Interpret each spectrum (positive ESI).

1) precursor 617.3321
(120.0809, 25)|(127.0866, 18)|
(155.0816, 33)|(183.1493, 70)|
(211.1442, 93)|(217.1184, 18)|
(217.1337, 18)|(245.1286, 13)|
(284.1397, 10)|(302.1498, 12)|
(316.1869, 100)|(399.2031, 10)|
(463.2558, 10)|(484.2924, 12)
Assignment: Likely formula C30H44N6O8 ([M+H]+, ion C30H45N6O8+). It comes off at 186 s.
Ranked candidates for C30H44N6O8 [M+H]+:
CC(C)CC(NC(=O)C1CCCN1C(=O)C(Cc1ccccc1)NC(=O)C1CCCN1C(=O)CN)C(=O)NC(CO)C(=O)O (in silico) (0.08)
CCC(C)C(NC(=O)C1CCCN1C(=O)C(Cc1ccccc1)NC(=O)C1CCCN1C(=O)CN)C(=O)NC(CO)C(=O)O (in silico) (0.08)
other (0.84)
Peak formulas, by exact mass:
120.0809 C8H10N+
127.0866 C6H11N2O+
155.0816 C7H11N2O2+
183.1493 C10H19N2O+
211.1442 C11H19N2O2+
217.1337 C13H17N2O+
245.1286 C14H17N2O2+
284.1397 C16H18N3O2+
302.1498 C16H20N3O3+
316.1869 C14H26N3O5+
463.2558 C23H35N4O6+

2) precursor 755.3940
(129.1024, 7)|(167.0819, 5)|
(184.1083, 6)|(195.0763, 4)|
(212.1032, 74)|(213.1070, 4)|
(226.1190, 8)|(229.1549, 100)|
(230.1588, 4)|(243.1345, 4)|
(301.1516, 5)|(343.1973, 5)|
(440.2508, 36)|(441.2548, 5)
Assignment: Likely formula C33H54N8O12 ([M+H]+, ion C33H55N8O12+). It comes off at 178 s.
Peak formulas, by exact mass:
167.0819 C8H11N2O2+
184.1083 C8H14N3O2+
195.0763 C9H11N2O3+
212.1032 C9H14N3O3+
226.1190 C10H16N3O3+
229.1549 C11H21N2O3+

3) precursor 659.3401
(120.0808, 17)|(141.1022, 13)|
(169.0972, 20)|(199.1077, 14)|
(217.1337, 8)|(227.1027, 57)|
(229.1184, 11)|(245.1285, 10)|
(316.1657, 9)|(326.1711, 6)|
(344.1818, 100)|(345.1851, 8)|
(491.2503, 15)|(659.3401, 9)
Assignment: Likely formula C32H46N6O9 ([M+H]+, ion C32H47N6O9+). It comes off at 190 s.
Ranked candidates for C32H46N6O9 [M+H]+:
CC(N)C(=O)N1CCCC1C(=O)NC(Cc1ccccc1)C(=O)N1CCCC1C(=O)NC(CCC(=O)O)C(=O)NC(C(=O)O)C(C)C (in silico) (0.23)
other (0.77)
Peak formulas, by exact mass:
120.0808 C8H10N+
141.1022 C7H13N2O+
169.0972 C8H13N2O2+
199.1077 C9H15N2O3+
217.1337 C13H17N2O+
227.1027 C10H15N2O4+
245.1285 C14H17N2O2+
316.1657 C17H22N3O3+
326.1711 C15H24N3O5+
344.1818 C15H26N3O6+
491.2503 C24H35N4O7+
659.3401 C32H47N6O9+ precursor

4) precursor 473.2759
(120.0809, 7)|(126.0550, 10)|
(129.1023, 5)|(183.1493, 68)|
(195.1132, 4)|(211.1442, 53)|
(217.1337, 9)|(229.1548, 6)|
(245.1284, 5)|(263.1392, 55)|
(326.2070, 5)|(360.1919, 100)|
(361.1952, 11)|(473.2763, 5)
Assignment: Likely formula C25H36N4O5 ([M+H]+, ion C25H37N4O5+). Likely class: Polypeptides. It comes off at 194 s.
Ranked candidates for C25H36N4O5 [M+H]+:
CCC(C)C(N)C(=O)N1CCCC1C(=O)N1CCCC1C(=O)NC(Cc1ccccc1)C(=O)O (in silico) (0.06)
CC(C)CC(N)C(=O)N1CCCC1C(=O)N1CCCC1C(=O)NC(Cc1ccccc1)C(=O)O (in silico) (0.05)
other (0.89)
Peak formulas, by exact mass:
120.0809 C8H10N+
126.0550 C6H8NO2+
183.1493 C10H19N2O+
195.1132 C10H15N2O2+
211.1442 C11H19N2O2+
217.1337 C13H17N2O+
229.1548 C11H21N2O3+
245.1284 C14H17N2O2+
263.1392 C14H19N2O3+
326.2070 C16H28N3O4+
360.1919 C19H26N3O4+
473.2763 C25H37N4O5+ precursor

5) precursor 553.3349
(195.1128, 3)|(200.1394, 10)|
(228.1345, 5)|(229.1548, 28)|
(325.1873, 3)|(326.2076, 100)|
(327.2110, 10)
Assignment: Likely formula C26H44N6O7 ([M+H]+, ion C26H45N6O7+). Likely class: Polypeptides. It comes off at 177 s.
Ranked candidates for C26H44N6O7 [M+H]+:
CCC(C)C(NC(=O)C(N)CC(N)=O)C(=O)N1CCCC1C(=O)N1CCCC1C(=O)NC(CC(C)C)C(=O)O (0.30)
CCC(C)C(NC(=O)C1CCCN1C(=O)C1CCCN1C(=O)C(NC(=O)C(N)CC(N)=O)C(C)CC)C(=O)O (in silico) (0.08)
other (0.62)
Peak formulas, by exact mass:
200.1394 C9H18N3O2+
228.1345 C10H18N3O3+
229.1548 C11H21N2O3+
326.2076 C16H28N3O4+

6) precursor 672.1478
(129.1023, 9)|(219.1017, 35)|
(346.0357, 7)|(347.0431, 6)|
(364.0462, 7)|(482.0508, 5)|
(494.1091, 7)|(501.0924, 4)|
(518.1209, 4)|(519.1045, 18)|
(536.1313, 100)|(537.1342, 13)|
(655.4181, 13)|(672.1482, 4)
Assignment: C19H35N3O21P+ fits the precursor and fragments; [M+H]+ of C19H34N3O21P. Structure not assigned. It comes off at 171 s.
Peak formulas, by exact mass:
219.1017 C13H15O3+
347.0431 C15H12N2O6P+
482.0508 C7H21N3O19P+
672.1482 C19H35N3O21P+ precursor

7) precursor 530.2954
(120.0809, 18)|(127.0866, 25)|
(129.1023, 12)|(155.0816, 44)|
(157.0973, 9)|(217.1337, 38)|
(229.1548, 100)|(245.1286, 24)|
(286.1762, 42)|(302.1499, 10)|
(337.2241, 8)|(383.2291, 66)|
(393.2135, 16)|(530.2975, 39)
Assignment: Likely formula C27H39N5O6 ([M+H]+, ion C27H40N5O6+). Likely class: Polypeptides. It comes off at 192 s.
Ranked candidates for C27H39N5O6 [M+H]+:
CCC(C)C(NC(=O)C1CCCN1C(=O)CNC(=O)C1CCCN1C(=O)C(N)Cc1ccccc1)C(=O)O (0.30)
CC(C)CC(NC(=O)C1CCCN1C(=O)CNC(=O)C1CCCN1C(=O)C(N)Cc1ccccc1)C(=O)O (in silico) (0.07)
other (0.63)
Peak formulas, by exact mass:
120.0809 C8H10N+
127.0866 C6H11N2O+
155.0816 C7H11N2O2+
157.0973 C7H13N2O2+
217.1337 C13H17N2O+
229.1548 C11H21N2O3+
245.1286 C14H17N2O2+
286.1762 C13H24N3O4+
302.1499 C16H20N3O3+
337.2241 C17H29N4O3+
383.2291 C18H31N4O5+
393.2135 C19H29N4O5+
530.2975 C27H40N5O6+ precursor

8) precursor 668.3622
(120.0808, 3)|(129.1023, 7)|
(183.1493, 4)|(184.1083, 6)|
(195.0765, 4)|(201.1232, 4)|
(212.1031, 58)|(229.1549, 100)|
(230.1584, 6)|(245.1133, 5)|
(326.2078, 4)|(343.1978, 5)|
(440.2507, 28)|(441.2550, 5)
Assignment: Likely formula C30H49N7O10 ([M+H]+, ion C30H50N7O10+). Likely class: Peptidomimetics. It comes off at 181 s.
Peak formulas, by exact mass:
184.1083 C8H14N3O2+
201.1232 C9H17N2O3+
212.1031 C9H14N3O3+
229.1549 C11H21N2O3+

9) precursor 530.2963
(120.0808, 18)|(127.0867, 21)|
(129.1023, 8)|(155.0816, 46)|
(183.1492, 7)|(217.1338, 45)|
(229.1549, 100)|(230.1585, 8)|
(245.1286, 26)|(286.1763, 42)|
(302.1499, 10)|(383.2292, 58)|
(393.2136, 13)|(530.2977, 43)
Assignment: Likely formula C27H39N5O6 ([M+H]+, ion C27H40N5O6+). It comes off at 184 s.
Ranked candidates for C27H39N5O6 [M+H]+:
CCC(C)C(NC(=O)C1CCCN1C(=O)CNC(=O)C1CCCN1C(=O)C(N)Cc1ccccc1)C(=O)O (0.30)
CC(C)CC(NC(=O)C1CCCN1C(=O)CNC(=O)C1CCCN1C(=O)C(N)Cc1ccccc1)C(=O)O (in silico) (0.07)
other (0.63)
Peak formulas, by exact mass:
120.0808 C8H10N+
127.0867 C6H11N2O+
155.0816 C7H11N2O2+
183.1492 C10H19N2O+
217.1338 C13H17N2O+
229.1549 C11H21N2O3+
245.1286 C14H17N2O2+
286.1763 C13H24N3O4+
302.1499 C16H20N3O3+
383.2292 C18H31N4O5+
393.2136 C19H29N4O5+
530.2977 C27H40N5O6+ precursor

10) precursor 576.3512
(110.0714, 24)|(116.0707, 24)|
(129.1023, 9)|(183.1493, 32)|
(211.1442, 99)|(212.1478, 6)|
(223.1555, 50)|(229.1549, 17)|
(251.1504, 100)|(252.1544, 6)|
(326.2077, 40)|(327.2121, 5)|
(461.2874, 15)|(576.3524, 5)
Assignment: Likely formula C28H45N7O6 ([M+H]+, ion C28H46N7O6+). It comes off at 173 s.
Ranked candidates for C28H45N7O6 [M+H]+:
CC(C)CC(NC(=O)C1CCCN1C(=O)C(CC(C)C)NC(=O)C(N)Cc1cnc[nH]1)C(=O)N1CCCC1C(=O)O (0.13)
CCC(C)C(NC(=O)C1CCCN1C(=O)C(NC(=O)C(N)Cc1cnc[nH]1)C(C)CC)C(=O)N1CCCC1C(=O)O (in silico) (0.04)
CCC(C)C(NC(=O)C(N)Cc1cnc[nH]1)C(=O)N1CCCC1C(=O)NC(CC(C)C)C(=O)N1CCCC1C(=O)O (in silico) (0.03)
other (0.80)
Peak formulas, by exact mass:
110.0714 C5H8N3+
116.0707 C5H10NO2+
183.1493 C10H19N2O+
211.1442 C11H19N2O2+
223.1555 C11H19N4O+
229.1549 C11H21N2O3+
251.1504 C12H19N4O2+
576.3524 C28H46N7O6+ precursor

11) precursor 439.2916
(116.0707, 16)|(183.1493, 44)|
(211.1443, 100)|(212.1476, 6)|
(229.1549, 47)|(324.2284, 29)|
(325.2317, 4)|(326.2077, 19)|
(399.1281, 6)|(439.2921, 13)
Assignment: Likely formula C22H38N4O5 ([M+H]+, ion C22H39N4O5+). It comes off at 180 s.
Ranked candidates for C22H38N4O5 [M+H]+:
CC(C)CC(N)C(=O)N1CCCC1C(=O)NC(CC(C)C)C(=O)N1CCCC1C(=O)O (in silico) (0.07)
CCC(C)C(N)C(=O)N1CCCC1C(=O)NC(CC(C)C)C(=O)N1CCCC1C(=O)O (in silico) (0.04)
CCC(C)C(NC(=O)C1CCCN1C(=O)C(N)CC(C)C)C(=O)N1CCCC1C(=O)O (in silico) (0.03)
other (0.86)
Peak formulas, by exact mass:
116.0707 C5H10NO2+
183.1493 C10H19N2O+
211.1443 C11H19N2O2+
229.1549 C11H21N2O3+
324.2284 C17H30N3O3+
326.2077 C16H28N3O4+
439.2921 C22H39N4O5+ precursor

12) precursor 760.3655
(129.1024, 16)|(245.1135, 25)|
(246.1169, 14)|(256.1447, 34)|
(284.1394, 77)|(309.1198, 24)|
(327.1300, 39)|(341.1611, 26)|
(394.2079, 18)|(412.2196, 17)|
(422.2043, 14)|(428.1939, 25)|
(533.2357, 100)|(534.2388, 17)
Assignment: Likely formula C34H49N9O11 ([M+H]+, ion C34H50N9O11+). It comes off at 180 s.
Peak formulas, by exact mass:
256.1447 C15H18N3O+
284.1394 C16H18N3O2+

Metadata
Sample origin: Streptomyces sp.
MS platform: Q Exactive
Sample: method: C18 reversed phase, positive mode DDA, Q Exactive; time: 14 days; extract: methanol; material: culture extract; medium: ISP-2 agar
Data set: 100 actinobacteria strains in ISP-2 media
